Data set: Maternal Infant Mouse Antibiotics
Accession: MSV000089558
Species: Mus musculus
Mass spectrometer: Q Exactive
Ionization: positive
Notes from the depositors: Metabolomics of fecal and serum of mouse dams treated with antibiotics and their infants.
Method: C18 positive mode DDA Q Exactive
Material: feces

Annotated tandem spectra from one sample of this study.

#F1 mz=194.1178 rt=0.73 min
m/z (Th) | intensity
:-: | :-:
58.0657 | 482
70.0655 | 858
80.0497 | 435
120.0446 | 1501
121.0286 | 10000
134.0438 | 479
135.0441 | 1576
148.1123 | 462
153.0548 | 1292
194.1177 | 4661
Ion C11H16NO2+, likely [M+H]+ of C11H15NO2; structure open. Confidence 0.82.
Candidates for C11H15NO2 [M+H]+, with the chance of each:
- 7% N,N-Diethyl-4-hydroxybenzamide, CCN(CC)C(=O)c1ccc(O)cc1
- 3% 4-hydroxy-N-(2-methylpropyl)benzamide, CC(C)CNC(=O)c1ccc(O)cc1
- 90% not listed
Annotated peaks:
- 58.0657: C3H8N+
- 70.0655: C4H8N+
- 80.0497: C5H6N+
- 120.0446: C7H6NO+ (loss of C4H10O)
- 121.0286: C7H5O2+ (loss of C4H11N)
- 135.0441: C8H7O2+ (loss of C3H9N)
- 148.1123: C10H14N+ (loss of CH2O2)
- 194.1177: precursor

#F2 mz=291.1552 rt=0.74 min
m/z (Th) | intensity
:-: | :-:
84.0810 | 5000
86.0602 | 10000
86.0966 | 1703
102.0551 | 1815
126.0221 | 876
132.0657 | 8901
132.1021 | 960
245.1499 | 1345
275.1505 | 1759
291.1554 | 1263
Ion C12H23N2O6+, likely [M+H]+ of C12H22N2O6; structure open. Class: Carboxylic acids and derivatives. Confidence 1.00.
Annotated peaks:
- 84.0810: C5H10N+
- 86.0602: C4H8NO+
- 86.0966: C5H12N+
- 102.0551: C4H8NO2+
- 132.0657: C5H10NO3+
- 132.1021: C6H14NO2+
- 245.1499: C11H21N2O4+ (loss of CH2O2)
- 291.1554: precursor

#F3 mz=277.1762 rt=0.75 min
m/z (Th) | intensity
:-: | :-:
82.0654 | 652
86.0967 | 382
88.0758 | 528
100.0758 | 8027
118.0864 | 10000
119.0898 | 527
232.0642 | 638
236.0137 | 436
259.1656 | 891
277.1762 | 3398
Ion C12H25N2O5+, likely [M+H]+ of C12H24N2O5; structure open. Class: Carboxylic acids and derivatives. Confidence 0.98.
Annotated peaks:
- 82.0654: C5H8N+
- 88.0758: C4H10NO+
- 100.0758: C5H10NO+
- 118.0864: C5H12NO2+
- 259.1656: C12H23N2O4+ (loss of H2O)
- 277.1762: precursor

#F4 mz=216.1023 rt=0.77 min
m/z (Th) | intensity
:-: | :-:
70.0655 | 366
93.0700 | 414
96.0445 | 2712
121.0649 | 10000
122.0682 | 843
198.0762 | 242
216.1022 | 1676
Ion C13H14NO2+, likely [M+H]+ of C13H13NO2; structure open. Confidence 0.79.
Annotated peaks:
- 93.0700: C7H9+
- 96.0445: C5H6NO+
- 121.0649: C8H9O+ (loss of C5H5NO)
- 216.1022: precursor

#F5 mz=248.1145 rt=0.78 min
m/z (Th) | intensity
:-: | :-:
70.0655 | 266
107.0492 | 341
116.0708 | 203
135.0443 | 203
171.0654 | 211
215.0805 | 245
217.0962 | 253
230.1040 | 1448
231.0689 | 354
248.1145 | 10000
Formula C11H13N5O2 ([M+H]+), rings plus double bonds: 8. No structure assigned.
Annotated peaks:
- 70.0655: C4H8N+
- 107.0492: C7H7O+
- 116.0708: C5H10NO2+
- 135.0443: C8H7O2+
- 215.0805: C10H9N5O+•
- 217.0962: C10H11N5O+•
- 230.1040: C11H12N5O+ (loss of H2O)
- 248.1145: precursor
